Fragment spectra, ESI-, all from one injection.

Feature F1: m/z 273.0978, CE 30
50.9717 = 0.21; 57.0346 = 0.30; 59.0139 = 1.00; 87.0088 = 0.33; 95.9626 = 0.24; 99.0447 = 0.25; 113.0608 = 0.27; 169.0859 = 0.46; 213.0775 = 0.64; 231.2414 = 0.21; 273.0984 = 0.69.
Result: Composition C12H17O7-; not identified further. Estimated probability 0.99. tR 5.5 min.
Peaks:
  m/z 273.0984 C12H17O7- precursor
  m/z 213.0775 C10H13O5- loss of C2H4O2
  m/z 113.0608 C6H9O2-
  m/z 99.0447 C5H7O2-
  m/z 87.0088 C3H3O3-
  m/z 59.0139 C2H3O2-
  m/z 57.0346 C3H5O-

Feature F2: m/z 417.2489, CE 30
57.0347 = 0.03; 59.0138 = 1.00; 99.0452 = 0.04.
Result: Composition C21H37O8-; not identified further. Estimated probability 0.94. tR 5.4 min.
Peaks:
  m/z 99.0452 C5H7O2-
  m/z 59.0138 C2H3O2-

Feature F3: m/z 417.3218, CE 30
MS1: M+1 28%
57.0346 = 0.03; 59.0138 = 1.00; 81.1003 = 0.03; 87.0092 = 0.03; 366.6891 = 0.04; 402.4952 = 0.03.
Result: Tentative composition C23H45O6-. Estimated probability 0.76. tR 5.5 min.
Peaks:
  m/z 59.0138 C2H3O2-

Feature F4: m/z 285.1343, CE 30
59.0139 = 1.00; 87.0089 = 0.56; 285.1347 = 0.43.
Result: Composition C14H21O6-; not identified further. Estimated probability 0.98. tR 5.5 min.
Peaks:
  m/z 285.1347 C14H21O6- precursor
  m/z 87.0089 C3H3O3-
  m/z 59.0139 C2H3O2-

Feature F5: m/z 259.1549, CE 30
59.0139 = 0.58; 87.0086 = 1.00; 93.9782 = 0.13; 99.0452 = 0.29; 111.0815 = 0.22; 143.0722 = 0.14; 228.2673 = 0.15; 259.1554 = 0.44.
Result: Composition C13H23O5-; not identified further. Estimated probability 1.00. tR 5.5 min.
Peaks:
  m/z 259.1554 C13H23O5- precursor
  m/z 143.0722 C7H11O3-
  m/z 111.0815 C7H11O-
  m/z 99.0452 C5H7O2-
  m/z 87.0086 C3H3O3-
  m/z 59.0139 C2H3O2-

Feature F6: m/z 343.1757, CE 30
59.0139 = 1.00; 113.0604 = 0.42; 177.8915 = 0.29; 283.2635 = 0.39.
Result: Composition C17H27O7-; not identified further. Estimated probability 0.92. tR 5.5 min.
Peaks:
  m/z 113.0604 C6H9O2-
  m/z 59.0139 C2H3O2-

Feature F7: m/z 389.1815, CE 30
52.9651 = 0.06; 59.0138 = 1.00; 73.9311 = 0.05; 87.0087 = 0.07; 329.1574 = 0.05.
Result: Composition C18H29O9-; not identified further. Estimated probability 0.97. tR 5.5 min.
Peaks:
  m/z 87.0087 C3H3O3-
  m/z 59.0138 C2H3O2-

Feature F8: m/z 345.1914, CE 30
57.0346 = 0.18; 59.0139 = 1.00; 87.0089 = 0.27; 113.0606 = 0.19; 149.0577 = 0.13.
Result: Composition C17H29O7-; not identified further. Estimated probability 0.98. tR 5.4 min.
Peaks:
  m/z 113.0606 C6H9O2-
  m/z 87.0089 C3H3O3-
  m/z 59.0139 C2H3O2-
  m/z 57.0346 C3H5O-

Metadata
Species: Caenorhabditis elegans
Instrument: Thermo Orbitrap ID-X Tribrid
Sample: material: whole worms (day 1 adults); time: day 1 adult; medium: NGM plates with OP50, 51 mM NaCl; genotype: osm-8(dr170) mutant; method: negative mode lipidomics, C18; sample source: C.Elegans tissue
Data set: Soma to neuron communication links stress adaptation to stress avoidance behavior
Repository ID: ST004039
